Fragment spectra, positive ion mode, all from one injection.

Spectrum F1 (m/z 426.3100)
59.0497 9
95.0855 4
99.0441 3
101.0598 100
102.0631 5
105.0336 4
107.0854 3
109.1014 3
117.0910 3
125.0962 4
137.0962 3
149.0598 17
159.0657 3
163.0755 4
No confident match or formula. tR 3.2 min.

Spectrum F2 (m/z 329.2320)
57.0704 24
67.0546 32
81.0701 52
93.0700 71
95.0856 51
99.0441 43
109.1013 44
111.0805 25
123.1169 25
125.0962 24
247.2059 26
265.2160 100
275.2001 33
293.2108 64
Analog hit: Nephromopsic acid | CCCCCCCCCCCCCC1OC(=O)C(C)C1C(=O)O | [M+H]+ | delta +1.9793 | +O -CH2. 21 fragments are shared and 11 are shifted. Formula C18H32O5, [M+H]+. The scaffold is a hypothesis. tR 3.5 min.
Peak formulas, by exact mass: 57.0704 C4H9+ | 67.0546 C5H7+ | 81.0701 C6H9+ | 93.0700 C7H9+ | 95.0856 C7H11+ | 99.0441 C5H7O2+ | 109.1013 C8H13+ | 111.0805 C7H11O+ | 123.1169 C9H15+ | 125.0962 C8H13O+ | 247.2059 C17H27O+ | 265.2160 C17H29O2+ | 275.2001 C18H27O2+ | 293.2108 C18H29O3+

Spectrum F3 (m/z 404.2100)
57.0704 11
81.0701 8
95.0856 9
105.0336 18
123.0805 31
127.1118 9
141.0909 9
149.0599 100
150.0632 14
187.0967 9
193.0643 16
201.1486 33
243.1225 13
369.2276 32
C22H30NO6+; most likely C22H26O6 as [M+NH4]+. No structure assigned. tR 3.8 min.
Peak formulas, by exact mass: 57.0704 C4H9+ | 81.0701 C6H9+ | 95.0856 C7H11+ | 105.0336 C7H5O+ | 123.0805 C8H11O+ | 127.1118 C8H15O+ | 141.0909 C8H13O2+ | 149.0599 C9H9O2+ | 187.0967 C9H15O4+ | 193.0643 C14H9O+ | 201.1486 C11H21O3+ | 243.1225 C12H19O5+

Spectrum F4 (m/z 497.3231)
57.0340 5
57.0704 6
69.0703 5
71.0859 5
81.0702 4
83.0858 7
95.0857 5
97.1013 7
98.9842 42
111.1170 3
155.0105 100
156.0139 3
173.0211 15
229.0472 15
[M+H]+ of LPG O-18:1, C24H49O8P. tR 5.3 min.
Peak formulas, by exact mass: 57.0340 C3H5O+ | 57.0704 C4H9+ | 69.0703 C5H9+ | 71.0859 C5H11+ | 83.0858 C6H11+ | 95.0857 C7H11+ | 97.1013 C7H13+ | 98.9842 H4O4P+ | 155.0105 C3H8O5P+ | 173.0211 C3H10O6P+ | 229.0472 C6H14O7P+

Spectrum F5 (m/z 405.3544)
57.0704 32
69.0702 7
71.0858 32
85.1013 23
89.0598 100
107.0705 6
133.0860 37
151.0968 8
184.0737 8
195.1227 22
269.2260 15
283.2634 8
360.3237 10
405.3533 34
C23H49O5+; most likely C23H48O5 as [M+H]+. No structure assigned. Likely class: Organooxygen compounds. tR 5.3 min.
Structure candidates for C23H48O5 [M+H]+, most likely first: 0.30 2-[2-[2-(2-pentadecoxyethoxy)ethoxy]ethoxy]ethanol, CCCCCCCCCCCCCCCOCCOCCOCCOCCO | 0.04 CC(C)CCCC(C)CCCC(C)CCOCCOCCOCCOCCO | 0.66 other
Peak formulas, by exact mass: 57.0704 C4H9+ | 69.0702 C5H9+ | 71.0858 C5H11+ | 85.1013 C6H13+ | 107.0705 C4H11O3+ | 151.0968 C6H15O4+ | 195.1227 C8H19O5+ | 405.3533 C23H49O5+ precursor

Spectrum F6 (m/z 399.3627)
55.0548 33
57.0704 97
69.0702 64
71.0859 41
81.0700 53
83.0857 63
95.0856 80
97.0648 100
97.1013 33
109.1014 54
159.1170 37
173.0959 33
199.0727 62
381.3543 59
C28H47O+; most likely C28H46O as [M+H]+. No structure assigned. tR 5.4 min.
Structure candidates for C28H46O [M+H]+, most likely first: 0.11 ergosta-5,7-dien-3betabeta-ol, CC(C)C(C)CCC(C)C1CCC2C3=CC=C4CC(O)CCC4(C)C3CCC21C | 0.05 22-Dihydroergocalciferol, C=C1CCC(O)CC1=CC=C1CCCC2(C)C1CCC2C(C)CCC(C)C(C)C | 0.84 other
Peak formulas, by exact mass: 55.0548 C4H7+ | 57.0704 C4H9+ | 69.0702 C5H9+ | 71.0859 C5H11+ | 81.0700 C6H9+ | 83.0857 C6H11+ | 95.0856 C7H11+ | 97.0648 C6H9O+ | 97.1013 C7H13+ | 109.1014 C8H13+ | 159.1170 C12H15+ | 173.0959 C12H13O+

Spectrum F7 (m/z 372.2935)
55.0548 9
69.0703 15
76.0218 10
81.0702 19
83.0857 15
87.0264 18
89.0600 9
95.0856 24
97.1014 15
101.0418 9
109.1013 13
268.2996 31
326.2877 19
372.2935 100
C21H42NO2S+; most likely C21H41NO2S as [M+H]+. No structure assigned. Likely class: Carboxylic acids and derivatives. tR 5.4 min.
Structure candidates for C21H41NO2S [M+H]+, most likely first: 0.20 CCCCCCCCCCCCCCCCCC1NC(C(=O)O)CS1 (in silico) | 0.80 other
Peak formulas, by exact mass: 55.0548 C4H7+ | 69.0703 C5H9+ | 76.0218 C2H6NS+ | 81.0702 C6H9+ | 83.0857 C6H11+ | 87.0264 C4H7S+ | 95.0856 C7H11+ | 97.1014 C7H13+ | 101.0418 C5H9S+ | 109.1013 C8H13+ | 268.2996 C18H38N+ | 326.2877 C20H40NS+ | 372.2935 C21H42NO2S+ precursor

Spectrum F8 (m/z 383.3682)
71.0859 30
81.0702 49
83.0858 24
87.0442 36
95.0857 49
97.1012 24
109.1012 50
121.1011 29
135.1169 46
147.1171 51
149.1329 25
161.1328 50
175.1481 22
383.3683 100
Ion formula C28H47+; adduct and structure open. tR 5.6 min.
Structure candidates, most likely first: 0.26 Campesterol, CC(C)C(C)CCC(C)C1CCC2C3CC=C4CC(O)CCC4(C)C3CCC12C as [M+H-H2O]+ | 0.04 6alpha-hydroxycampestanol, CC(C)C(C)CCC(C)C1CCC2C3CC(O)C4CC(O)CCC4(C)C3CCC12C as [M+H-2H2O]+ | 0.70 other
Peak formulas, by exact mass: 71.0859 C5H11+ | 81.0702 C6H9+ | 83.0858 C6H11+ | 95.0857 C7H11+ | 97.1012 C7H13+ | 109.1012 C8H13+ | 121.1011 C9H13+ | 135.1169 C10H15+ | 147.1171 C11H15+ | 149.1329 C11H17+ | 161.1328 C12H17+ | 175.1481 C13H19+ | 383.3683 C28H47+ precursor

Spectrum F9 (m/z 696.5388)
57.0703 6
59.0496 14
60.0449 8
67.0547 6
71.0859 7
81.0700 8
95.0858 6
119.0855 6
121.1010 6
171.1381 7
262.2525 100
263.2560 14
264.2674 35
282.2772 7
Level 3: HexCer 34:3;O2 | C40H73NO8 | [M+H]+. tR 5.8 min.
Peak formulas, by exact mass: 57.0703 C4H9+ | 59.0496 C3H7O+ | 60.0449 C2H6NO+ | 67.0547 C5H7+ | 71.0859 C5H11+ | 81.0700 C6H9+ | 95.0858 C7H11+ | 119.0855 C9H11+ | 121.1010 C9H13+ | 171.1381 C10H19O2+ | 262.2525 C18H32N+ | 264.2674 C18H34N+

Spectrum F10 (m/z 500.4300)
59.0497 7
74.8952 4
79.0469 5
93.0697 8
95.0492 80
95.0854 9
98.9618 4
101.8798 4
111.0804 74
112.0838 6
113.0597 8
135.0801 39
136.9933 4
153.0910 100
The ion is best explained as C29H58NO5+. tR 6.0 min.
Peak formulas, by exact mass: 59.0497 C3H7O+ | 93.0697 C7H9+ | 95.0492 C6H7O+ | 95.0854 C7H11+ | 111.0804 C7H11O+ | 113.0597 C6H9O2+ | 135.0801 C9H11O+ | 153.0910 C9H13O2+

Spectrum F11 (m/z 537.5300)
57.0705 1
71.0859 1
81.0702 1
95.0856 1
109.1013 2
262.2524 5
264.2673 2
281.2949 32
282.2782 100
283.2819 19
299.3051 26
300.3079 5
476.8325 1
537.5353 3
No confident match or formula. tR 6.0 min.

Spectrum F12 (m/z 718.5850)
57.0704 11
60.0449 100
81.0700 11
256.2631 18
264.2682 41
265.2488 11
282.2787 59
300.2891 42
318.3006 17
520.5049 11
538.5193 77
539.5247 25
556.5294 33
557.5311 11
C40H80NO9+; most likely C40H79NO9 as [M+H]+. No structure assigned. Likely class: Fatty Acyls. tR 6.0 min.
Peak formulas, by exact mass: 57.0704 C4H9+ | 60.0449 C2H6NO+ | 81.0700 C6H9+ | 256.2631 C16H34NO+ | 264.2682 C18H34N+ | 282.2787 C18H36NO+ | 300.2891 C18H38NO2+ | 318.3006 C18H40NO3+ | 538.5193 C34H68NO3+ | 556.5294 C34H70NO4+

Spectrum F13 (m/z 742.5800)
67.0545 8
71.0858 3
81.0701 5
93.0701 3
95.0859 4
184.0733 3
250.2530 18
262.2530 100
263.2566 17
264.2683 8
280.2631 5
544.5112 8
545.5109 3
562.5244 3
C42H80NO9+; most likely C42H79NO9 as [M+H]+. No structure assigned. tR 6.1 min.
Peak formulas, by exact mass: 67.0545 C5H7+ | 81.0701 C6H9+ | 95.0859 C7H11+ | 250.2530 C17H32N+ | 262.2530 C18H32N+ | 264.2683 C18H34N+ | 280.2631 C18H34NO+ | 544.5112 C36H66NO2+

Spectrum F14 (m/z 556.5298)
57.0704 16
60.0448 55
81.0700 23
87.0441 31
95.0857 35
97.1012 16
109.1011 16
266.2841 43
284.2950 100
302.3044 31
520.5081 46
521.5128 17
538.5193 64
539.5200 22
C34H70NO4+; most likely C34H69NO4 as [M+H]+. No structure assigned. Likely class: Sphingolipids. tR 6.4 min.
Peak formulas, by exact mass: 57.0704 C4H9+ | 60.0448 C2H6NO+ | 81.0700 C6H9+ | 87.0441 C4H7O2+ | 95.0857 C7H11+ | 97.1012 C7H13+ | 109.1011 C8H13+ | 266.2841 C18H36N+ | 284.2950 C18H38NO+ | 302.3044 C18H40NO2+ | 520.5081 C34H66NO2+ | 538.5193 C34H68NO3+

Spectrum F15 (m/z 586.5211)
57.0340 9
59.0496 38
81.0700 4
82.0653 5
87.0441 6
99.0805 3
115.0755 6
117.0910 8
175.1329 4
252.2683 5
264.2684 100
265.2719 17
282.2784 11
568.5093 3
C38H68NO3+; most likely C38H67NO3 as [M+H]+. No structure assigned. Likely class: Sphingolipids. tR 6.4 min.
Peak formulas, by exact mass: 57.0340 C3H5O+ | 59.0496 C3H7O+ | 82.0653 C5H8N+ | 87.0441 C4H7O2+ | 115.0755 C6H11O2+ | 117.0910 C6H13O2+ | 252.2683 C17H34N+ | 264.2684 C18H34N+ | 282.2784 C18H36NO+

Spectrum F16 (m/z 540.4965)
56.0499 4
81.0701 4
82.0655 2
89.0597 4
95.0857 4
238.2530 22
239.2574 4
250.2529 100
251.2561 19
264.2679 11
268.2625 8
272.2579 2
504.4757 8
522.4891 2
Ion formula C33H66NO4+; adduct and structure open. tR 6.4 min.
Peak formulas, by exact mass: 56.0499 C3H6N+ | 238.2530 C16H32N+ | 250.2529 C17H32N+ | 264.2679 C18H34N+ | 268.2625 C17H34NO+ | 504.4757 C33H62NO2+

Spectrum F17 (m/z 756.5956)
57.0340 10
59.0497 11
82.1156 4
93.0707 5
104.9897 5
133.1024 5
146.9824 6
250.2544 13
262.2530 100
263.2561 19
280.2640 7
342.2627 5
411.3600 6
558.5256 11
C43H82NO9+; most likely C43H81NO9 as [M+H]+. No structure assigned. Likely class: Sphingolipids. tR 6.4 min.
Peak formulas, by exact mass: 57.0340 C3H5O+ | 59.0497 C3H7O+ | 93.0707 C7H9+ | 250.2544 C17H32N+ | 262.2530 C18H32N+ | 280.2640 C18H34NO+ | 342.2627 C19H36NO4+ | 558.5256 C37H68NO2+

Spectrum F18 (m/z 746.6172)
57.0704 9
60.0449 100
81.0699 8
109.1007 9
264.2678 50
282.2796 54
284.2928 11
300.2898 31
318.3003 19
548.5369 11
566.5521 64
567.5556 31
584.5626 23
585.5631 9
C42H84NO9+; most likely C42H83NO9 as [M+H]+. No structure assigned. tR 6.4 min.
Peak formulas, by exact mass: 57.0704 C4H9+ | 60.0449 C2H6NO+ | 81.0699 C6H9+ | 109.1007 C8H13+ | 264.2678 C18H34N+ | 282.2796 C18H36NO+ | 300.2898 C18H38NO2+ | 318.3003 C18H40NO3+ | 566.5521 C36H72NO3+ | 584.5626 C36H74NO4+

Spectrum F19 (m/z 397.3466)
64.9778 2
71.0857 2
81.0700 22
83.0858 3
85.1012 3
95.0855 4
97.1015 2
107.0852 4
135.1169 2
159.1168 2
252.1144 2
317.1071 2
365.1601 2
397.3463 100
Ion formula probably C28H45O+. Likely class: Steroids and steroid derivatives. tR 6.5 min.
Peak formulas, by exact mass: 71.0857 C5H11+ | 81.0700 C6H9+ | 83.0858 C6H11+ | 85.1012 C6H13+ | 95.0855 C7H11+ | 97.1015 C7H13+ | 107.0852 C8H11+ | 135.1169 C10H15+ | 159.1168 C12H15+ | 397.3463 C28H45O+ precursor

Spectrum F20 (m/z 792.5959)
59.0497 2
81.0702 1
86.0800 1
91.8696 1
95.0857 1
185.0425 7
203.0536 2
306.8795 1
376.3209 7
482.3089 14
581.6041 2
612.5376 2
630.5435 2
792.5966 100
C44H83NNaO9+; most likely C44H83NO9 as [M+Na]+. No structure assigned. Likely class: Sphingolipids. tR 6.8 min.
Peak formulas, by exact mass: 59.0497 C3H7O+ | 81.0702 C6H9+ | 95.0857 C7H11+ | 185.0425 C6H10NaO5+ | 203.0536 C6H12NaO6+ | 581.6041 C42H77+ | 630.5435 C38H73NNaO4+ | 792.5966 C44H83NNaO9+ precursor

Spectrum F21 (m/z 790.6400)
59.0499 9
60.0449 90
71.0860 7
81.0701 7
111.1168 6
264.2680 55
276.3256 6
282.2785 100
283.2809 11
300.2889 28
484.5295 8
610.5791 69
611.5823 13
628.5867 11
[M+H]+ of HexCer 38:0;O4, C44H87NO10. tR 6.9 min.
Peak formulas, by exact mass: 59.0499 C3H7O+ | 60.0449 C2H6NO+ | 71.0860 C5H11+ | 81.0701 C6H9+ | 111.1168 C8H15+ | 264.2680 C18H34N+ | 282.2785 C18H36NO+ | 300.2889 C18H38NO2+ | 610.5791 C38H76NO4+ | 628.5867 C38H78NO5+

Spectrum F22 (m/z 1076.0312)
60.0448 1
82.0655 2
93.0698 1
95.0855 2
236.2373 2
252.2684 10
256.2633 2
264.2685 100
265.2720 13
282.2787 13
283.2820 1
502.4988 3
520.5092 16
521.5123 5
Ion formula C68H135N2O6+; adduct and structure open. tR 7.0 min.
Peak formulas, by exact mass: 252.2684 C17H34N+ | 264.2685 C18H34N+ | 282.2787 C18H36NO+

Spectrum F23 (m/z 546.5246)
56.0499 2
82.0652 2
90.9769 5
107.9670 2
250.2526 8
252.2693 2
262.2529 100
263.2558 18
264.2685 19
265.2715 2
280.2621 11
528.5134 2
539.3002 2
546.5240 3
Ion formula C36H68NO2+; adduct and structure open. Likely class: Fatty Acyls. tR 7.1 min.
Peak formulas, by exact mass: 250.2526 C17H32N+ | 262.2529 C18H32N+ | 264.2685 C18H34N+ | 280.2621 C18H34NO+ | 546.5240 C36H68NO2+ precursor

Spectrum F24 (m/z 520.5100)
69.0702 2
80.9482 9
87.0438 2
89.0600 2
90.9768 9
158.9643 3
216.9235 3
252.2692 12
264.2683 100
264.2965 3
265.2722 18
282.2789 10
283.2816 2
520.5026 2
Ion formula C34H66NO2+; adduct and structure open. Likely class: Sphingolipids. tR 7.1 min.
Peak formulas, by exact mass: 252.2692 C17H34N+ | 264.2683 C18H34N+ | 282.2789 C18H36NO+

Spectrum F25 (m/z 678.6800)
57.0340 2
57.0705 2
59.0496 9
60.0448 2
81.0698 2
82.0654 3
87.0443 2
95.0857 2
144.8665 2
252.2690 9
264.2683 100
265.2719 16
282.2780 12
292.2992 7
Fragments are those of a ceramide. Mass fits Cer 18:1;O2/26:0, C44H87NO3, as [M+H]+. tR 7.1 min.
Peak formulas, by exact mass: 59.0496 C3H7O+ | 252.2690 C17H34N+ | 264.2683 C18H34N+ | 282.2780 C18H36NO+ | 292.2992 C20H38N+

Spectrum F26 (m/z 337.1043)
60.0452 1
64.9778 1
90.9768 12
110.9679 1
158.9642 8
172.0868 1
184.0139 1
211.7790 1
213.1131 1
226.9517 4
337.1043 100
Unassigned. tR 7.3 min.

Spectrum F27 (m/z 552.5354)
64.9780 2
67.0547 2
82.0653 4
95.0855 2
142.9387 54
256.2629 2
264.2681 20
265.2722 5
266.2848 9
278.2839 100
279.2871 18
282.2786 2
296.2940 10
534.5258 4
C35H70NO3+; most likely C35H69NO3 as [M+H]+. No structure assigned. Likely class: Sphingolipids. tR 7.3 min.
Peak formulas, by exact mass: 82.0653 C5H8N+ | 264.2681 C18H34N+ | 266.2848 C18H36N+ | 278.2839 C19H36N+ | 296.2940 C19H38NO+ | 534.5258 C35H68NO2+

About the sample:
Source: Homo sapiens
MS platform: Q Exactive
Sample: material: feces; extract: ethanol-water (9:1); time: day 2; method: C18 reverse phase, positive ESI, Q Exactive
Keywords: SEED, untargeted metabolomics, fecal
Accession: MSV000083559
